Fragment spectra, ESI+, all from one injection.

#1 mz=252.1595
252.1595:0.31 precursor
119.1262:0.08
118.1228:1.00 C6H16NO+
107.0493:0.39 C7H7O+
100.1121:0.25 C6H14N+
83.0857:0.37 C6H11+
55.0547:0.19 C4H7+
Which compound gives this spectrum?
C14H22NO3+; most likely C14H21NO3 as [M+H]+. No structure assigned. Retention 179 s.

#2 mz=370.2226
317.1748:0.26 C19H25O4+
299.1642:0.56 C19H23O3+
283.0965:0.19
281.1536:0.76 C19H21O2+
263.1432:0.48
257.1538:0.29 C17H21O2+
239.1431:0.66 C17H19O+
235.1482:0.15 C18H19+
229.1588:0.38 C16H21O+
221.1326:0.75 C17H17+
215.1436:0.15
213.1277:0.25
212.1519:0.15
211.1485:0.88 C16H19+
201.1642:0.15 C15H21+
198.1364:0.17
197.1331:1.00 C15H17+
195.1173:0.64 C15H15+
187.1123:0.47 C13H15O+
185.1329:0.36 C14H17+
171.1171:0.42 C13H15+
169.1013:0.80 C13H13+
161.1326:0.16 C12H17+
157.1013:0.25 C12H13+
155.0858:0.27 C12H11+
143.0859:0.21 C11H11+
86.0965:0.15
70.0654:0.26
What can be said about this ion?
Ion formula C19H32NO6+; adduct and structure open. Retention 183 s.

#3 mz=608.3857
177.1123:0.10 C8H17O4+
134.0895:0.04
133.0862:0.51 C6H13O3+
131.0706:0.04 C6H11O3+
120.0810:0.03
90.0631:0.04
89.0597:1.00 C4H9O2+
87.0441:0.13 C4H7O2+
86.0965:0.05
70.0654:0.04
Which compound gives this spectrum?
Ion formula C26H58NO14+; adduct and structure open. Class: Organooxygen compounds. Retention 168 s.

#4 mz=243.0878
243.0878:1.00 precursor
218.0925:0.01
217.0807:0.02
216.0769:0.12 C11H10N3O2+
200.0824:0.03 C11H10N3O+
198.0667:0.01 C11H8N3O+
194.1180:0.01
192.1021:0.01
190.0979:0.01
174.1028:0.01
173.0906:0.01
172.0871:0.13 C10H10N3+
164.1073:0.01
Annotation?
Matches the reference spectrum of lumichrome. Formula C12H10N4O2, ion [M+H]+, structure Cc1cc2nc3[nH]c(=O)[nH]c(=O)c3nc2cc1C. Retention 181 s.

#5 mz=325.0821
325.0820:0.81 precursor
310.1027:0.04
309.0992:0.10
308.0916:0.05
298.0907:0.07
297.0871:0.39 C16H13N2O4+
280.0967:0.06
280.0797:0.19
279.0765:1.00 C16H11N2O3+
222.0788:0.04
195.0625:0.03
182.0816:0.28
165.0741:0.08
164.0707:0.65
162.0586:0.04
144.0482:0.03
136.0761:0.08
133.0863:0.06
126.0916:0.05
124.0760:0.10
123.0442:0.04
89.0598:0.13
86.0965:0.05
84.0810:0.04
73.0287:0.04 C3H5O2+
70.0655:0.03
Which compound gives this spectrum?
Best ion formula, uncertain: C17H13N2O5+. Retention 172 s.

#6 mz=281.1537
281.1530:0.16 precursor
264.1464:0.11
263.1432:0.45 C19H19O+
246.1355:0.06
245.1326:0.17 C19H17+
239.1394:0.04
236.1516:0.05
235.1480:0.15 C18H19+
222.1357:0.18
221.1326:1.00 C17H17+
219.1146:0.17
211.1483:0.03
207.1168:0.04 C16H15+
195.1176:0.15 C15H15+
193.1018:0.06 C15H13+
181.1016:0.05 C14H13+
179.0858:0.04
171.1172:0.03
169.1013:0.19 C13H13+
163.0503:0.08
157.1014:0.05 C12H13+
143.0858:0.05 C11H11+
123.0442:0.05 C7H7O2+
121.0845:0.04
107.0493:0.04
86.0966:0.04
84.0810:0.04
69.0702:0.04
What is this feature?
Ion formula C19H21O2+; adduct and structure open. Retention 185 s.

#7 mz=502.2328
326.1179:0.05 C14H20N3O4S+
309.1444:0.10 C15H21N2O5+
274.0858:0.04
256.0750:0.11 C10H14N3O3S+
230.1584:0.09
229.1548:0.84 C11H21N2O3+
180.1022:0.06 C10H14NO2+
167.0814:0.03
166.0865:0.03
160.0427:0.04
159.0915:0.08 C10H11N2+
159.0588:0.12 C6H11N2OS+
139.0870:0.04
129.1027:0.04
124.0763:0.03
120.0810:0.04 C8H10N+
104.0529:0.11 C4H10NS+
87.0554:0.16 C3H7N2O+
86.0965:0.25 C5H12N+
84.0810:0.05 C5H10N+
75.0265:0.03
72.0811:0.06 C4H10N+
71.0688:0.04
70.0654:1.00 C4H8N+
Annotation?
C21H36N5O7S+; most likely C21H35N5O7S as [M+H]+. No structure assigned. Retention 177 s.

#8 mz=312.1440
312.1444:0.18 precursor
295.1374:0.04
294.1338:0.27 C15H20NO5+
276.1231:0.13 C15H18NO4+
252.1232:0.03
248.1281:0.09 C14H18NO3+
235.1160:0.03
234.1126:0.17 C13H16NO3+
206.1176:0.05 C12H16NO2+
194.1180:0.03
177.0549:0.05 C10H9O3+
167.0892:0.04
166.0864:0.36 C9H12NO2+
138.0917:0.19 C8H12NO+
126.0917:0.04
125.0793:0.08
124.0760:1.00 C7H10NO+
110.0602:0.05 C6H8NO+
Annotation?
Ion formula C15H22NO6+; adduct and structure open. Retention 178 s.

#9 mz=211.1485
211.1484:0.64 precursor
196.1251:0.06
183.1173:0.09 C14H15+
170.1042:0.09
169.1013:0.60 C13H13+
157.1013:0.13 C12H13+
156.0885:0.13
155.0857:1.00 C12H11+
143.0858:0.18 C11H11+
131.0858:0.06 C10H11+
124.0760:0.08
119.0858:0.06 C9H11+
105.0700:0.14 C8H9+
81.0701:0.06 C6H9+
69.0702:0.06 C5H9+
55.0547:0.04
What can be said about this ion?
Ion formula C16H19+; adduct and structure open. Retention 182 s.

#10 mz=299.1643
299.1642:0.09 precursor
281.1537:0.13 C19H21O2+
263.1431:0.09 C19H19O+
245.1328:0.03
240.1465:0.06
239.1431:0.32 C17H19O+
235.1481:0.08 C18H19+
222.1358:0.06
221.1326:0.28 C17H17+
211.1484:0.14 C16H19+
207.1172:0.04
198.1363:0.16
197.1330:1.00 C15H17+
196.1204:0.05
195.1174:0.31 C15H15+
193.1017:0.04
181.1016:0.03
173.0963:0.04
171.1170:0.09 C13H15+
169.1013:0.24 C13H13+
157.1013:0.19 C12H13+
156.0885:0.03
155.0857:0.30 C12H11+
143.0858:0.11 C11H11+
131.0859:0.05 C10H11+
121.0650:0.03
105.0700:0.08 C8H9+
97.0649:0.06 C6H9O+
What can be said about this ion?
Ion formula C19H23O3+; adduct and structure open. Retention 182 s.

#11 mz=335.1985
335.1979:0.16 precursor
307.1917:0.03
292.1807:0.04
208.0954:0.17
207.0919:1.00 C14H11N2+
182.0815:0.09
164.0706:0.07
101.1074:0.10 C5H13N2+
What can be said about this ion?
C19H23N6+; most likely C19H22N6 as [M+H]+. No structure assigned. Retention 185 s.
Ranked candidates for C19H22N6 [M+H]+: CCCCC(N)=NCc1ccc(-c2ccccc2-c2nn[nH]n2)cc1 29% | CN1CCN(Cc2ccc(-c3ccccc3-c3nn[nH]n3)cc2)CC1 17% | something else 54%

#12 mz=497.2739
497.2734:1.00 precursor
385.1927:0.15
384.1898:0.80 C19H27N3NaO4+
303.1704:0.06 C17H23N2O3+
288.1405:0.11
287.1368:0.82 C14H20N2NaO3+
285.1214:0.06 C14H18N2NaO3+
251.1370:0.07 C11H20N2NaO3+
229.1547:0.07 C11H21N2O3+
198.0533:0.17 C10H9NNaO2+
194.0854:0.16
188.0689:0.12 C9H11NNaO2+
180.1022:0.61 C10H14NO2+
166.0865:0.05 C9H12NO2+
138.0915:0.05 C8H12NO+
138.0529:0.28 C5H9NNaO2+
137.0962:0.05 C9H13O+
136.0762:0.08 C8H10NO+
130.0866:0.06 C6H12NO2+
124.0760:0.10 C7H10NO+
120.0810:0.21 C8H10N+
110.0715:0.06 C5H8N3+
99.0442:0.05 C5H7O2+
89.0597:0.07
86.0966:0.20 C5H12N+
84.0808:0.16 C5H10N+
72.0811:0.08 C4H10N+
70.0655:0.24 C4H8N+
Which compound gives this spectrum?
C25H38N4NaO5+; most likely C25H38N4O5 as [M+Na]+. No structure assigned. Retention 184 s.
Ranked candidates for C25H38N4O5 [M+Na]+: CCC(C)C(NC(=O)C1CCCN1C(=O)C(Cc1ccccc1)NC(=O)C(N)C(C)C)C(=O)O (in silico) 7% | CC(C)CC(NC(=O)C1CCCN1C(=O)C(Cc1ccccc1)NC(=O)C(N)C(C)C)C(=O)O (in silico) 6% | something else 87%

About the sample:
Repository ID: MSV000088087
